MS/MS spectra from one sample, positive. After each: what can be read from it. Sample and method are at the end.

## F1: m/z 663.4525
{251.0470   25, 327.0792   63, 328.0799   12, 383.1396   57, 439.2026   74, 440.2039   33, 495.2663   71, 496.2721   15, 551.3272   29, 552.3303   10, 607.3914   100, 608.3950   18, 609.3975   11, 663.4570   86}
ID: C42H63O4P, [M+H]+: Tris(2,4-di-tert-butylphenyl)phosphate or an isomer (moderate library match). CC(C)(C)c1ccc(OP(=O)(Oc2ccc(C(C)(C)C)cc2C(C)(C)C)Oc2ccc(C(C)(C)C)cc2C(C)(C)C)c(C(C)(C)C)c1. Class: Organic acids and derivatives > Organic phosphoric acids and derivatives. Observed at 594 s.

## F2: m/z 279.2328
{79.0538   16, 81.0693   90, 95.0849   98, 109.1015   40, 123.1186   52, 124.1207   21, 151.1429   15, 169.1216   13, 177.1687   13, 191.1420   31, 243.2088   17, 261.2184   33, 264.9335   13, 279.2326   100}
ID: Composition C18H31O2+; not identified further. Observed at 359 s.

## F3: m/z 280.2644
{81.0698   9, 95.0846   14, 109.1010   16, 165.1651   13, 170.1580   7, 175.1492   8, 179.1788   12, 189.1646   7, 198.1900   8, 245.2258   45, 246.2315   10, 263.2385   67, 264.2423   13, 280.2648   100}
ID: Composition C18H34NO+; not identified further. Observed at 348 s.

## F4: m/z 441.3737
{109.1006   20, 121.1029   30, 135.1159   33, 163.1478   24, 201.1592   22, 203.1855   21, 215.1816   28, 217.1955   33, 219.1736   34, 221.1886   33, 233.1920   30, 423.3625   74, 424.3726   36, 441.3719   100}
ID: Composition C30H49O2+; not identified further. Observed at 336 s.
Ranked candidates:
0.09 allobetulone, CC1(C)CCC23CCC4(C)C(CCC5C6(C)CCC(=O)C(C)(C)C6CCC54C)C2C1OC3 as [M+H]+
0.05 Soyaspongenol C, CC1(C)C=CC2(C)CCC3(C)C(=CCC4C5(C)CCC(O)C(C)(CO)C5CCC43C)C2C1 as [M+H]+
0.04 soyasapogenol B, CC1(C)CC(O)C2(C)CCC3(C)C(=CCC4C5(C)CCC(O)C(C)(CO)C5CCC43C)C2C1 as [M+H-H2O]+
0.03 Mupinensisone, CC1(CO)CCC2(C)CCC3(C)C(=CCC4C5(C)CCC(=O)C(C)(C)C5CCC43C)C2C1 as [M+H]+
0.79 something else

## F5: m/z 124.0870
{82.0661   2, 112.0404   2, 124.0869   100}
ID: Composition C6H10N3+; not identified further. Observed at 511 s.
Ranked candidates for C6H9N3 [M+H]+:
0.15 2-amino-4,6-dimethylpyrimidine, Cc1cc(C)nc(N)n1
0.08 benzene-1,3,5-triamine, Nc1cc(N)cc(N)c1
0.77 something else

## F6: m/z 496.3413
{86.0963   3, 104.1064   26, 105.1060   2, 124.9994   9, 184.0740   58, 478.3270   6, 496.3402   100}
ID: Lipid: LPC 16:0 (C24H50NO7P, [M+H]+). Observed at 286 s.

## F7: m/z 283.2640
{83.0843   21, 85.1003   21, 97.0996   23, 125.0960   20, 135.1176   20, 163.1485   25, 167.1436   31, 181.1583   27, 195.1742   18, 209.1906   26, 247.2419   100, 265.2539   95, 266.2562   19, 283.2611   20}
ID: Composition C18H35O2+; not identified further. Observed at 325 s.

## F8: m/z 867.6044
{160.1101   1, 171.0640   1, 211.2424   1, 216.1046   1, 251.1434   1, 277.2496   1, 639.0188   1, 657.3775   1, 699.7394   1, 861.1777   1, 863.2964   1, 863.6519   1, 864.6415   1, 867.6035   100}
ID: Unknown. Observed at 400 s.

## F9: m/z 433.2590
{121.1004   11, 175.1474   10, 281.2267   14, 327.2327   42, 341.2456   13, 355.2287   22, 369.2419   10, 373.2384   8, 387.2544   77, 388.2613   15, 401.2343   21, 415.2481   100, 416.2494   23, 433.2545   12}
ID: Composition C25H37O6+; not identified further. Observed at 271 s.

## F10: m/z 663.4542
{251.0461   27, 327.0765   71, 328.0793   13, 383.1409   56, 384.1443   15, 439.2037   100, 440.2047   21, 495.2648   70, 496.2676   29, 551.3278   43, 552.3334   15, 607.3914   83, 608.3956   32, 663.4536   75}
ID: C42H63O4P, [M+H]+: Tris(2,4-di-tert-butylphenyl)phosphate or an isomer (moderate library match). C(C)(C)(C)c1ccc(OP(=O)(Oc2ccc(C(C)(C)C)cc2C(C)(C)C)Oc2ccc(C(C)(C)C)cc2C(C)(C)C)c(C(C)(C)C)c1. Observed at 595 s.

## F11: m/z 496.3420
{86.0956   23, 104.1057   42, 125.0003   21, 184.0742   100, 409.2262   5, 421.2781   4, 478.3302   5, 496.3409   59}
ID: Level 3: LPC 16:0 | C24H50NO7P | [M+H]+. Observed at 285 s.

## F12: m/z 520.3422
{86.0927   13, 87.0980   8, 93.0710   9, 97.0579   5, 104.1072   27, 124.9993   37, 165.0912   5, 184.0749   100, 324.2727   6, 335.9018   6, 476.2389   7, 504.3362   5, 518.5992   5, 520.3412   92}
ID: Level 3: LPC 18:2 | C26H50NO7P | [M+H]+. Observed at 272 s.

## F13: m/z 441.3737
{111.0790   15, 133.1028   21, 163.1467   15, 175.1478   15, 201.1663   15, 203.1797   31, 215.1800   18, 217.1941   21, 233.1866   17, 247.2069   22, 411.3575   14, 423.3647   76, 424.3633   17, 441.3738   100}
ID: Composition C30H49O2+; not identified further. Observed at 335 s.

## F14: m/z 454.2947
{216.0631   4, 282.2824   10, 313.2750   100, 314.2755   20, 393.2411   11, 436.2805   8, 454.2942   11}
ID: Level 3: LPE 16:0 | C21H44NO7P | [M+H]+. Observed at 281 s.

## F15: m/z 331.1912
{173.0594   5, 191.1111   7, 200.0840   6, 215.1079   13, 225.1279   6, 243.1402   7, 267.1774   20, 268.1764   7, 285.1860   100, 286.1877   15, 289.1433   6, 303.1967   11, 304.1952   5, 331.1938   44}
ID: Level 3: C20H26O4 | [M+H]+ | carnosol or isomer | CC(C)c1cc2c(c(O)c1O)C13CCCC(C)(C)C1CC2OC3=O. Belongs to Lipids and lipid-like molecules > Prenol lipids. Observed at 258 s.

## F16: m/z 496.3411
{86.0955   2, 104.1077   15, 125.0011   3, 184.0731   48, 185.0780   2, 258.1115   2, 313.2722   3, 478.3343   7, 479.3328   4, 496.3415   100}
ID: Fragments are those of a lysophosphatidylcholine. Mass fits LPC 16:0, C24H50NO7P, as [M+H]+. The spectrum gives chain length, not branching or attachment site. Observed at 287 s.

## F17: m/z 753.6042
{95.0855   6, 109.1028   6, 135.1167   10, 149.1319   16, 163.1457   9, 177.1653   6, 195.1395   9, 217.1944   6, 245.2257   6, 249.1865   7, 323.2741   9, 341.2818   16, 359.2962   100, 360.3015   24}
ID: Composition C48H81O6+; not identified further. Observed at 311 s.

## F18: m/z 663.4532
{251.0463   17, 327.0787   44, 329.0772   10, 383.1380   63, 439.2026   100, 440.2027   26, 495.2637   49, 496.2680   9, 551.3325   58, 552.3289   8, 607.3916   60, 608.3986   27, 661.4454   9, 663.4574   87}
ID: Level 3: C42H63O4P | [M+H]+ | Tris(2,4-di-tert-butylphenyl)phosphate or isomer | CC(C)(C)c1ccc(OP(=O)(Oc2ccc(C(C)(C)C)cc2C(C)(C)C)Oc2ccc(C(C)(C)C)cc2C(C)(C)C)c(C(C)(C)C)c1. Observed at 596 s.

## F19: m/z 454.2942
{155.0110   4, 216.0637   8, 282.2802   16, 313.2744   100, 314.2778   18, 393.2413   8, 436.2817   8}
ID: LPE 16:0, C21H44NO7P, [M+H]+; lysophosphatidylethanolamine by its class-specific fragments. Observed at 282 s.

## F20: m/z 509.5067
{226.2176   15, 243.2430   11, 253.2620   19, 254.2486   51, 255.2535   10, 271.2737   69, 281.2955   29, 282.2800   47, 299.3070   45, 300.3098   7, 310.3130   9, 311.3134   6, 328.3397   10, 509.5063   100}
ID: Ion C32H65N2O2+, likely [M+H]+ of C32H64N2O2; structure open. Likely class: Fatty Acyls. Observed at 560 s.
Ranked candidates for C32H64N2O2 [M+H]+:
0.50 N-[2-(tetradecanoylamino)ethyl]hexadecanamide, CCCCCCCCCCCCCCCC(=O)NCCNC(=O)CCCCCCCCCCCCC
0.50 something else

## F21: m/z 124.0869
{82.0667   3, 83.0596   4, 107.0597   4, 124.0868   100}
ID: Composition C6H10N3+; not identified further. Observed at 570 s.
